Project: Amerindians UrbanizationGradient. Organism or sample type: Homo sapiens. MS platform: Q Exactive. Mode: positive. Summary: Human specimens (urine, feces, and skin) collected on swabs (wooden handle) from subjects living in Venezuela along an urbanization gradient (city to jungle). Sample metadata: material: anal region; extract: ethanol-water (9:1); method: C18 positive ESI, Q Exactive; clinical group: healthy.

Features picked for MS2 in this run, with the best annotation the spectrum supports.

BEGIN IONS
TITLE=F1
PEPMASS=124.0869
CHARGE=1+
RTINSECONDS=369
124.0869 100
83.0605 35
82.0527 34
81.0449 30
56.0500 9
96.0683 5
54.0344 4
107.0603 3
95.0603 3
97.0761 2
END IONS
The ion is C6H10N3+.

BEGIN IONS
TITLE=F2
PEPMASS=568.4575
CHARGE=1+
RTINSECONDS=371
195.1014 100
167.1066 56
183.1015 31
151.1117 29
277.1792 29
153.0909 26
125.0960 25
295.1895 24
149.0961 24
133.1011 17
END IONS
Likely formula C33H58O6 ([M+NH4]+, ion C33H62NO6+).

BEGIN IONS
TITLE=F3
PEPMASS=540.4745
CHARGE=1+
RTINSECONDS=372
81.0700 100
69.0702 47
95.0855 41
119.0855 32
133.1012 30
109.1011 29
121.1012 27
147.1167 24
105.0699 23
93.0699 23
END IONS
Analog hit: Ergosterol Acetate | CC(=O)OC1CCC2(C)C(=CC=C3C2CCC2(C)C3CCC2C(C)C=CC(C)C(C)C)C1(C)C | [M+NH4]+ | delta +56.0626 | +C4H8. Formula C36H58O2, [M+NH4]+. The scaffold is a hypothesis.

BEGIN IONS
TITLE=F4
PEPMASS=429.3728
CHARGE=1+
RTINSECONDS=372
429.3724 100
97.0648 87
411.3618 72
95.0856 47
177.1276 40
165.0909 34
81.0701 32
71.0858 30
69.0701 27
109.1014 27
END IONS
Likely formula C29H48O2 ([M+H]+, ion C29H49O2+). Class: Steroids and steroid derivatives.
Ranked candidates for C29H48O2 [M+H]+: 6alpha-hydroxystigmast-4-en-3-one, CCC(CCC(C)C1CCC2C3CC(O)C4=CC(=O)CCC4(C)C3CCC12C)C(C)C (0.30) | CCC(CCC(C)C1CCC2C3C(O)C=C4CC(=O)CCC4(C)C3CCC12C)C(C)C (in silico) (0.03) | none of these (0.67)

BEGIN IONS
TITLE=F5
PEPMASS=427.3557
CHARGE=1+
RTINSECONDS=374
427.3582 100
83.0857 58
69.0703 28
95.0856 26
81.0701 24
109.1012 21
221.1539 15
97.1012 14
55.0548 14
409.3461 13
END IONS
Likely formula C29H46O2 ([M+H]+, ion C29H47O2+). Class: Steroids and steroid derivatives.
Ranked candidates for C29H46O2 [M+H]+: 6-Hydroxystigmasta-4,22-dien-3-one, CCC(C=CC(C)C1CCC2C3CC(O)C4=CC(=O)CCC4(C)C3CCC12C)C(C)C (0.10) | 7-Oxostigmasterol, CCC(C=CC(C)C1CCC2C3C(=O)C=C4CC(O)CCC4(C)C3CCC12C)C(C)C (0.10) | CCC(C=CC(C)C1CCC2C3CC(=O)C4CC5OC5CC4(C)C3CCC12C)C(C)C (0.07) | CCC(C=CC(C)C1CCC2C3CC=C4CC(O)CC(=O)C4(C)C3CCC12C)C(C)C (0.04) | none of these (0.69)

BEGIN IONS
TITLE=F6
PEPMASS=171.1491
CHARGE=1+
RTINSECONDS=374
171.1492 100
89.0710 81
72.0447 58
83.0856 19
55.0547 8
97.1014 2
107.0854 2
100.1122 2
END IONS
Likely formula C9H18N2O ([M+H]+, ion C9H19N2O+).
Ranked candidates for C9H18N2O [M+H]+: 3-Cyclohexyl-1,1-dimethylurea, CN(C)C(=O)NC1CCCCC1 (0.28) | none of these (0.72)

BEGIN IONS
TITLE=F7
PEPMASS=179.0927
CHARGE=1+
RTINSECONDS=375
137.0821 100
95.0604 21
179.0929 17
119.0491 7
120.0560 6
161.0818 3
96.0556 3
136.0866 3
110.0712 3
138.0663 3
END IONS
The ion is C8H11N4O+.

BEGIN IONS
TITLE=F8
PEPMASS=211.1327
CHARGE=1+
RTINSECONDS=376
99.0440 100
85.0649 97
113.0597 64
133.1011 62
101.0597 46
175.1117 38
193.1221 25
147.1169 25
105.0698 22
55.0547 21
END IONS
The ion is C12H19O3+.

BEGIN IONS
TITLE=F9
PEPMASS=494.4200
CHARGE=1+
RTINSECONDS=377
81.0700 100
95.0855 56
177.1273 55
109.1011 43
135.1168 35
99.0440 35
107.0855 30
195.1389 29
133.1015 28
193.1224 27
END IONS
Likely formula C30H52O4 ([M+NH4]+, ion C30H56NO4+).

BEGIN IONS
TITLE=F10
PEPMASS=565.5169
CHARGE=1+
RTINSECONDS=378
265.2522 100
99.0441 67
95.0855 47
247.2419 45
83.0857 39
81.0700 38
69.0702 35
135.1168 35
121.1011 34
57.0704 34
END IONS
The ion is C36H69O4+. Class: Fatty Acyls.

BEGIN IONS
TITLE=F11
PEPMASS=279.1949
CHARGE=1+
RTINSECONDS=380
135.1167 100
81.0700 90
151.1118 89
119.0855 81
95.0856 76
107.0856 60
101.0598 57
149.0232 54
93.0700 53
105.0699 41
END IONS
The ion is C17H27O3+.

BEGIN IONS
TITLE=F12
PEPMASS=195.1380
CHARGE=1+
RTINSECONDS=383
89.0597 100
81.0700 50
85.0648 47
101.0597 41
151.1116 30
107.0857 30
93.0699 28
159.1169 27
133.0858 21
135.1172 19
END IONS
The ion is C12H19O2+.

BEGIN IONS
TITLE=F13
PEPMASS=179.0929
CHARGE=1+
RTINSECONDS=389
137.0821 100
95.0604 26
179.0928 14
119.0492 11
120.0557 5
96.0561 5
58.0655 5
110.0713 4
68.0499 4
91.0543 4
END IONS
The ion is C8H11N4O+.

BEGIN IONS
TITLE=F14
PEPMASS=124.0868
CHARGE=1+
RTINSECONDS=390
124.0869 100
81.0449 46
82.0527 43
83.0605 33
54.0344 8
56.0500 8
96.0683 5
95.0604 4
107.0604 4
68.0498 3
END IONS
The ion is C6H10N3+.

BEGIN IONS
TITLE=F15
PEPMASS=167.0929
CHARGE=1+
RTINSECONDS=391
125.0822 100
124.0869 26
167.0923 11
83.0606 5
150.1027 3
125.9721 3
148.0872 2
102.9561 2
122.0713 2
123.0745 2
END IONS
Likely formula C7H10N4O ([M+H]+, ion C7H11N4O+). Class: Organonitrogen compounds.
Ranked candidates for C7H10N4O [M+H]+: CC(=O)Nc1nc(C)nc(C)n1 (in silico) (0.06) | CC(=O)Nc1nnc(C)c(C)n1 (in silico) (0.05) | N-[6-(methylamino)pyrimidin-4-yl]acetamide, CNc1cc(NC(C)=O)ncn1 (0.04) | none of these (0.85)

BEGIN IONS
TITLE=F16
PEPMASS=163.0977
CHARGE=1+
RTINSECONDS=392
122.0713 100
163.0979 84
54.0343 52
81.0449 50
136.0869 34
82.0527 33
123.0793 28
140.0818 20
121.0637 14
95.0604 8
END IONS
The ion is C8H11N4+.

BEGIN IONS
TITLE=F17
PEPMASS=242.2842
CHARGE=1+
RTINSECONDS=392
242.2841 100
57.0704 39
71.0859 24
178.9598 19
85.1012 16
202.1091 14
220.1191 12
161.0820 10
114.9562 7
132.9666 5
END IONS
The ion is C16H36N+. Class: Organonitrogen compounds.

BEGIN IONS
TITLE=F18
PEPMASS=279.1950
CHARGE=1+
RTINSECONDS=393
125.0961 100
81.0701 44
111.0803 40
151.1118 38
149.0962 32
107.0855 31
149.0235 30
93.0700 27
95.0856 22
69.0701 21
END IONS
The ion is C17H27O3+.

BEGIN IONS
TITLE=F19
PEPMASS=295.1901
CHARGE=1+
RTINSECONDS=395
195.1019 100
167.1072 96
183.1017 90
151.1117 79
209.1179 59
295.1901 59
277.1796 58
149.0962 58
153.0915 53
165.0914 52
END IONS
The ion is C17H27O4+.

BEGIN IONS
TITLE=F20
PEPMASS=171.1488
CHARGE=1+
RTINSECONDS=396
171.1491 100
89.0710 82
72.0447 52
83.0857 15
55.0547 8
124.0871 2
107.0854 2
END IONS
Likely formula C9H18N2O ([M+H]+, ion C9H19N2O+).
Ranked candidates for C9H18N2O [M+H]+: 3-Cyclohexyl-1,1-dimethylurea, CN(C)C(=O)NC1CCCCC1 (0.28) | none of these (0.72)
